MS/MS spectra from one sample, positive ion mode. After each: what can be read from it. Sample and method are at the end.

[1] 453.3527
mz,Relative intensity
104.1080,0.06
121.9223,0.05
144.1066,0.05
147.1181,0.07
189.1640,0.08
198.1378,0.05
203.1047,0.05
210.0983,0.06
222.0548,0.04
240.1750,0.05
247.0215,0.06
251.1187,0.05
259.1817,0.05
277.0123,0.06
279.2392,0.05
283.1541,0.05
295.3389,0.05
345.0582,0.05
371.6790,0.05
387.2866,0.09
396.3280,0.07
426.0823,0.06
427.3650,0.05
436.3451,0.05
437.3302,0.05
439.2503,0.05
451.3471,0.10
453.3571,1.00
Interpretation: Unassigned. It comes off at 507 s.

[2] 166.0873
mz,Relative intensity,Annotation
86.9436,0.10,
99.0793,0.09,C6H11O+ loss of C3HNO
120.0809,1.00,C8H10N+ loss of CH2O2
124.0845,0.09,
125.0846,0.07,
166.0872,0.32,C9H12NO2+ precursor
Interpretation: Likely formula C9H11NO2 ([M+H]+, ion C9H12NO2+). Confidence 0.97. It comes off at 558 s.
Candidates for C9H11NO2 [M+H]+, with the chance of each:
- Phenylalanine, NC(Cc1ccccc1)C(=O)O (0.37)
- other (0.63)

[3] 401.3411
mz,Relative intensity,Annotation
81.0692,0.02,C6H9+
95.0840,0.02,C7H11+
97.0639,0.12,C6H9O+
109.0639,0.09,C7H9O+
109.1000,0.02,C8H13+
111.1164,0.02,C8H15+
119.0859,0.02,C9H11+
123.0826,0.05,
135.1173,0.02,C10H15+
137.1313,0.02,C10H17+
138.0945,0.02,
147.0450,0.02,C9H7O2+
147.1166,0.04,C11H15+
151.1482,0.02,C11H19+
161.1344,0.02,
169.0991,0.02,
176.1167,0.02,
177.1261,0.03,C12H17O+
177.1665,0.02,
205.1963,0.02,C15H25+
213.1648,0.04,C16H21+
253.1959,0.02,
299.2402,0.03,
365.3192,0.03,C27H41+ loss of 2 H2O
383.3311,0.11,C27H43O+ loss of H2O
399.2714,0.02,
399.3281,0.06,
401.3412,1.00,C27H45O2+ precursor
Interpretation: Likely formula C27H44O2 ([M+H]+, ion C27H45O2+). Likely class: Steroids and steroid derivatives. Confidence 0.98. It comes off at 583 s.
Candidates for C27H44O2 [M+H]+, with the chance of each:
- CC(C)CC(O)CC(C)C1CCC2C3CCC4=CC(=O)CCC4(C)C3CCC12C (0.07)
- 7-alpha-hydroxy-4-cholesten-3-one, CC(C)CCCC(C)C1CCC2C3C(O)CC4=CC(=O)CCC4(C)C3CCC12C (0.04)
- CC(C)CCC(O)C(C)C1CCC2C3CCC4=CC(=O)CCC4(C)C3CCC12C (0.04)
- CC(C)CCCC(C)C1(O)CCC2C3CCC4=CC(=O)CCC4(C)C3CCC21C (0.04)
- other (0.81)

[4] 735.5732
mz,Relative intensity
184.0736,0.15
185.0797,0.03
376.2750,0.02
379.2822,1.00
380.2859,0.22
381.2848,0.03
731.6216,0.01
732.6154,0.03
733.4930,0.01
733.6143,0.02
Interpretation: Composition C42H80NaO8+; not identified further. Likely class: Glycerolipids. Confidence 0.95. It comes off at 583 s.

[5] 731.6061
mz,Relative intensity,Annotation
110.0751,0.02,
125.0004,0.03,
184.0028,0.02,
184.0208,0.02,
184.0732,1.00,C5H15NO4P+
185.0775,0.05,
203.1038,0.03,
221.1520,0.02,
244.1714,0.02,
264.2756,0.02,
265.2714,0.02,
347.2361,0.02,
374.1320,0.02,
379.2775,0.04,
413.2421,0.02,
415.2191,0.02,
427.2186,0.02,
473.3640,0.02,
514.2471,0.02,
524.5372,0.02,
527.8049,0.02,
587.3704,0.02,
613.4607,0.02,
658.2532,0.02,
686.3538,0.02,
687.3889,0.02,
729.4536,0.02,
731.6031,0.21,C41H84N2O6P+ precursor
Interpretation: Level 3: SM 36:1;O2 | C41H83N2O6P | [M+H]+. Only the total of carbons and double bonds is known. It comes off at 597 s.

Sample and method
Source: Mus musculus
Mass spectrometer: maXis
Strain: C57Bl/6
Material: feces
Health: NASH, obesity, HCC,CD8KO, ABX
Time: 11 months
Extract: ethanol-water (9:1)
Treatment: high-fat diet
Genotype: Cd8a knockout
Antibiotics: ampicillin, vancomycin, neomycin, metronidazole
Method: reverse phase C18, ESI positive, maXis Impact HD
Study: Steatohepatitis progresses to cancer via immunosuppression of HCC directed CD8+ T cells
